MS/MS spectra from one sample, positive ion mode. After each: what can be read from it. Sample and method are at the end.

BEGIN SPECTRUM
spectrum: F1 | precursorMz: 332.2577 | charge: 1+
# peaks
60.045;3 <C2H6NO+>
81.070;3 <C6H9+>
95.086;2 <C7H11+>
140.076;2
232.206;20 <C16H26N+ (loss of C5H8O2)>
332.257;100 <C21H34NO2+ precursor>
END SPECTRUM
Ion C21H34NO2+, likely [M+H]+ of C21H33NO2; structure open. (p = 0.84). Observed at 4.8 min.
Chance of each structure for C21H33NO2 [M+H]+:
  0.05 CCCN1CCCC2CC3=C(CCCC3OC(=O)C3(C)CC3)CC21
  0.03 CC(C)(C)OC(=O)N1CCC(=CC#CC2CCCCC2)C(C)(C)C1
  0.03 CCCCCC#CCC1=CC2CCCC(C1)N2C(=O)OC(C)(C)C
  0.89 something else

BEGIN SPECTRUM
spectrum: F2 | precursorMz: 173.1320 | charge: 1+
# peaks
77.890;2
91.054;3 <C7H7+ (loss of C6H10)>
105.070;4 <C8H9+ (loss of C5H8)>
115.054;3 <C9H7+ (loss of C4H10)>
117.070;5 <C9H9+ (loss of C4H8)>
119.085;4 <C9H11+ (loss of C4H6)>
122.019;10
129.069;2 <C10H9+ (loss of C3H8)>
131.085;39 <C10H11+ (loss of C3H6)>
131.930;4
143.086;2 <C11H11+ (loss of C2H6)>
144.093;2
145.064;4
145.100;16 <C11H13+ (loss of C2H4)>
146.104;3
148.977;2
149.940;5
150.014;13
158.109;14 <C12H14+•>
173.132;100 <C13H17+ precursor>
END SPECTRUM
Ion formula C13H17+; adduct and structure open. (p = 1.00). Observed at 4.7 min.
Chance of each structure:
  0.10 4,6,7-trimethyl-1,2,3,4-tetrahydronaphthalen-1-ol, Cc1cc2c(cc1C)C(O)CCC2C as [M+H-H2O]+
  0.04 2,2,4,7-tetramethyl-1,3-dihydroinden-1-ol, Cc1ccc(C)c2c1CC(C)(C)C2O as [M+H-H2O]+
  0.03 1,1,6-Trimethyl-1,2-dihydronaphthalene, Cc1ccc2c(c1)C=CCC2(C)C as [M+H]+
  0.83 something else

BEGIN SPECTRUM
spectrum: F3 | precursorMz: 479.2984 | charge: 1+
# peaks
81.070;8 <C6H9+>
93.070;5 <C7H9+>
95.085;5 <C7H11+>
136.117;5
145.101;6 <C11H13+>
147.117;4 <C11H15+>
185.131;4 <C14H17+>
191.106;9 <C12H15O2+>
241.195;5 <C18H25+>
251.179;24 <C19H23+>
255.836;5
269.189;100 <C19H25O+>
287.200;79 <C19H27O2+ (loss of C8H16O5)>
305.210;24 <C19H29O3+ (loss of C8H14O4)>
479.296;6 <C27H43O7+ precursor>
END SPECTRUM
Ion C27H43O7+, likely [M+H]+ of C27H42O7; structure open. Likely class: Steroids and steroid derivatives. (p = 0.96). Observed at 4.7 min.

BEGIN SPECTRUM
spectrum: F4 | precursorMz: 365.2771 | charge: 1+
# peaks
93.124;2
126.052;48 <C4H9NNaO2+>
186.788;2
240.232;36 <C15H30NO+ (loss of C4H8NNaO2)>
262.214;45 <C15H29NNaO+ (loss of C4H9NO2)>
307.271;56 <C17H36N2NaO+ (loss of C2H2O2)>
365.278;100 <C19H38N2NaO3+ precursor>
END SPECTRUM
Lauramidopropyl betaine, CCCCCCCCCCCC(=O)NCCC[N+](C)(C)CC(=O)[O-] or a close isomer (C19H38N2O3, [M+Na]+). Likely class: Carboxylic acids and derivatives. (p = 0.94). Observed at 4.9 min.
Chance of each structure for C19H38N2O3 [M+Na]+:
  0.94 Lauramidopropyl betaine, CCCCCCCCCCCC(=O)NCCC[N+](C)(C)CC(=O)[O-]
  0.06 something else

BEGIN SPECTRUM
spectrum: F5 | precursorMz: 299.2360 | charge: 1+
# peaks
81.070;9 <C6H9+>
89.028;5
95.086;11 <C7H11+>
105.070;8 <C8H9+ (loss of C13H22O)>
107.085;11 <C8H11+ (loss of C13H20O)>
109.101;9 <C8H13+ (loss of C13H18O)>
131.085;11 <C10H11+ (loss of C11H20O)>
133.101;24 <C10H13+ (loss of C11H18O)>
135.117;6 <C10H15+ (loss of C11H16O)>
145.101;22 <C11H13+ (loss of C10H18O)>
147.117;6 <C11H15+ (loss of C10H16O)>
159.117;31 <C12H15+ (loss of C9H16O)>
161.132;7 <C12H17+ (loss of C9H14O)>
171.117;6 <C13H15+ (loss of C8H16O)>
173.132;8 <C13H17+ (loss of C8H14O)>
185.132;11 <C14H17+ (loss of C7H14O)>
187.148;21 <C14H19+ (loss of C7H12O)>
199.149;12 <C15H19+ (loss of C6H12O)>
225.163;10 <C17H21+ (loss of C4H10O)>
281.225;47 <C21H29+ (loss of H2O)>
299.235;100 <C21H31O+ precursor>
END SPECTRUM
Ion formula C21H31O+; adduct and structure open. Likely class: Steroids and steroid derivatives. (p = 1.00). Observed at 4.8 min.

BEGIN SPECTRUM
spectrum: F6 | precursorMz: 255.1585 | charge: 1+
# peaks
57.070;7 <C4H9+ (loss of C10H14O4)>
95.085;7 <C7H11+ (loss of C7H12O4)>
107.086;4 <C8H11+ (loss of C6H12O4)>
109.101;16 <C8H13+ (loss of C6H10O4)>
135.080;5 <C9H11O+ (loss of C5H12O3)>
137.096;7 <C9H13O+ (loss of C5H10O3)>
139.075;14 <C8H11O2+ (loss of C6H12O2)>
149.132;11 <C11H17+ (loss of C3H6O4)>
151.148;13 <C11H19+ (loss of C3H4O4)>
167.143;10 <C11H19O+ (loss of C3H4O3)>
193.159;5 <C13H21O+ (loss of CH2O3)>
195.138;100 <C12H19O2+ (loss of C2H4O2)>
255.157;8 <C14H23O4+ precursor>
END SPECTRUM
Ion C14H23O4+, likely [M+H]+ of C14H22O4; structure open. (p = 0.91). Observed at 4.8 min.

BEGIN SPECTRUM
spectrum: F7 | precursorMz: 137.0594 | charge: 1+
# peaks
67.054;12 <C5H7+ (loss of C3H2O2)>
79.054;7 <C6H7+ (loss of C2H2O2)>
81.070;24 <C6H9+ (loss of C2O2)>
91.054;3 <C7H7+ (loss of CH2O2)>
95.085;12
96.044;4
109.065;18 <C7H9O+ (loss of CO)>
109.101;5
122.036;4 <C7H6O2+•>
137.059;100 <C8H9O2+ precursor>
END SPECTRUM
Ion formula C8H9O2+; adduct and structure open. (p = 1.00). Observed at 4.8 min.

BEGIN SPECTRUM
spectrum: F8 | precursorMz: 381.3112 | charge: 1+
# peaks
67.054;4 <C5H7+>
69.070;17 <C5H9+>
72.081;48 <C4H10N+>
83.086;5 <C6H11+>
95.085;6 <C7H11+>
107.085;8 <C8H11+>
109.101;4 <C8H13+>
121.101;6 <C9H13+>
133.101;4 <C10H13+>
151.075;15 <C9H11O2+>
163.075;7 <C10H11O2+>
177.092;4
247.204;6 <C17H27O+ (loss of C5H14N2O2)>
275.200;9
292.226;28 <C18H30NO2+ (loss of C4H11NO)>
346.274;48 <C22H36NO2+ (loss of H2O + NH3)>
363.300;100 <C22H39N2O2+ (loss of H2O)>
364.303;6
381.307;28 <C22H41N2O3+ precursor>
END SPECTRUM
Ion C22H41N2O3+, likely [M+H]+ of C22H40N2O3; structure open. (p = 0.93). Observed at 4.9 min.

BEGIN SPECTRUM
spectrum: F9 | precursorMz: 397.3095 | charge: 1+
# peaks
81.070;10 <C6H9+>
93.070;9 <C7H9+>
95.085;12 <C7H11+>
97.101;5 <C7H13+>
105.070;5 <C8H9+>
107.085;11 <C8H11+>
109.101;4 <C8H13+>
119.086;8 <C9H11+>
121.101;4 <C9H13+>
133.101;10 <C10H13+>
135.116;5 <C10H15+>
145.101;12 <C11H13+>
147.117;10 <C11H15+>
157.101;4 <C12H13+>
159.116;15 <C12H15+>
161.132;8 <C12H17+>
173.132;9 <C13H17+>
185.133;3 <C14H17+>
187.148;5 <C14H19+>
197.132;3 <C15H17+>
199.147;5 <C15H19+ (loss of C12H22O2)>
201.163;3 <C15H21+ (loss of C12H20O2)>
213.164;10 <C16H21+ (loss of C11H20O2)>
215.179;4 <C16H23+ (loss of C11H18O2)>
227.179;5 <C17H23+ (loss of C10H18O2)>
241.195;10 <C18H25+ (loss of C9H16O2)>
255.209;9
397.310;100 <C27H41O2+ precursor>
END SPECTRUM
Ion formula C27H41O2+; adduct and structure open. Likely class: Steroids and steroid derivatives. (p = 1.00). Observed at 5.0 min.
Chance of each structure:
  0.22 3beta,7alpha-Dihydroxy-5-cholestenoate, CC(CCCC(C)C1CCC2C3C(O)C=C4CC(O)CCC4(C)C3CCC12C)C(=O)O as [M+H-2H2O]+
  0.04 CC(CCCC(C)C1CCC2C3C=CC4=CC(O)CCC4(C)C3CCC12C)C(=O)O as [M+H-H2O]+
  0.04 3beta,4beta-dihydroxycholest-5-en-26-oate, CC(CCCC(C)C1CCC2C3CC=C4C(O)C(O)CCC4(C)C3CCC12C)C(=O)O as [M+H-2H2O]+
  0.70 something else

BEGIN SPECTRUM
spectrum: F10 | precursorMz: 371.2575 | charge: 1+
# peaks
81.070;9 <C6H9+>
93.070;9 <C7H9+>
95.085;12 <C7H11+>
105.070;10 <C8H9+>
107.085;11 <C8H11+>
109.101;7 <C8H13+>
119.085;8 <C9H11+>
121.101;10 <C9H13+>
131.086;9 <C10H11+>
133.101;11 <C10H13+>
135.117;13 <C10H15+>
145.101;17 <C11H13+>
147.116;14 <C11H15+>
149.096;5 <C10H13O+>
157.101;14 <C12H13+>
159.116;18 <C12H15+>
163.112;8 <C11H15O+>
171.117;10 <C13H15+>
173.132;5 <C13H17+ (loss of C11H18O3)>
175.111;15 <C12H15O+ (loss of C12H20O2)>
195.138;8 <C12H19O2+ (loss of C12H16O)>
197.133;8 <C15H17+ (loss of C9H18O3)>
211.148;11 <C16H19+ (loss of C8H16O3)>
229.158;10 <C16H21O+ (loss of C8H14O2)>
335.236;33 <C24H31O+ (loss of 2 H2O)>
353.247;80 <C24H33O2+ (loss of H2O)>
354.250;9
371.258;100 <C24H35O3+ precursor>
END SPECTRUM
Ion formula C24H35O3+; adduct and structure open. Likely class: Steroids and steroid derivatives. (p = 1.00). Observed at 4.9 min.

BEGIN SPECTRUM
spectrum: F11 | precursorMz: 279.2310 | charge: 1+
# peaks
55.055;5 <C4H7+>
67.054;72 <C5H7+>
69.070;10 <C5H9+>
79.054;9 <C6H7+>
81.070;100 <C6H9+ (loss of C12H22O2)>
83.085;6 <C6H11+ (loss of C12H20O2)>
93.070;11 <C7H9+ (loss of C11H22O2)>
95.085;94 <C7H11+ (loss of C11H20O2)>
107.085;9 <C8H11+ (loss of C10H20O2)>
109.101;39 <C8H13+ (loss of C10H18O2)>
121.101;9 <C9H13+ (loss of C9H18O2)>
123.117;22 <C9H15+ (loss of C9H16O2)>
131.085;6 <C10H11+ (loss of C8H20O2)>
135.117;12 <C10H15+ (loss of C8H16O2)>
137.132;17 <C10H17+ (loss of C8H14O2)>
147.117;7 <C11H15+ (loss of C7H16O2)>
149.132;10 <C11H17+ (loss of C7H14O2)>
151.148;8 <C11H19+ (loss of C7H12O2)>
173.132;10
261.221;6 <C18H29O+ (loss of H2O)>
279.232;37 <C18H31O2+ precursor>
END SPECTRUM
Ion formula C18H31O2+; adduct and structure open. Likely class: Fatty Acyls. (p = 1.00). Observed at 5.0 min.

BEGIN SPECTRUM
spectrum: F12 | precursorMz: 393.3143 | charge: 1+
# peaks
81.070;25 <C6H9+>
93.070;9 <C7H9+>
95.085;49 <C7H11+>
105.070;12 <C8H9+>
107.086;12 <C8H11+>
109.101;25 <C8H13+>
119.085;52 <C9H11+>
121.101;23 <C9H13+>
133.101;24 <C10H13+>
135.116;10 <C10H15+>
145.101;27 <C11H13+>
147.117;8 <C11H15+>
149.132;11 <C11H17+>
157.101;11 <C12H13+>
159.117;34 <C12H15+>
161.132;25 <C12H17+>
163.148;9 <C12H19+>
171.117;19 <C13H15+>
173.132;58 <C13H17+>
175.148;11 <C13H19+>
185.132;25 <C14H17+>
187.147;48 <C14H19+>
189.164;9 <C14H21+>
199.148;26 <C15H19+ (loss of C13H22O)>
201.164;31 <C15H21+ (loss of C13H20O)>
213.163;10 <C16H21+ (loss of C12H20O)>
375.306;9
393.315;100 <C28H41O+ precursor>
END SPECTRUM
Ion formula C28H41O+; adduct and structure open. (p = 0.99). Observed at 5.0 min.

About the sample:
Source: Mus musculus
Mass spectrometer: Q Exactive
Extract: methanol-water (1:1)
Material: stool
Method: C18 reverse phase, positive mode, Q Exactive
Sleep: sleep deprivation
Treatment: BBS (control)
Strain: C57BL/6N
Latitude and longitude as deposited: 42.06 N, 87.67 W
Time: pre sleep deprivation
Data set: ONR Primary - Stool
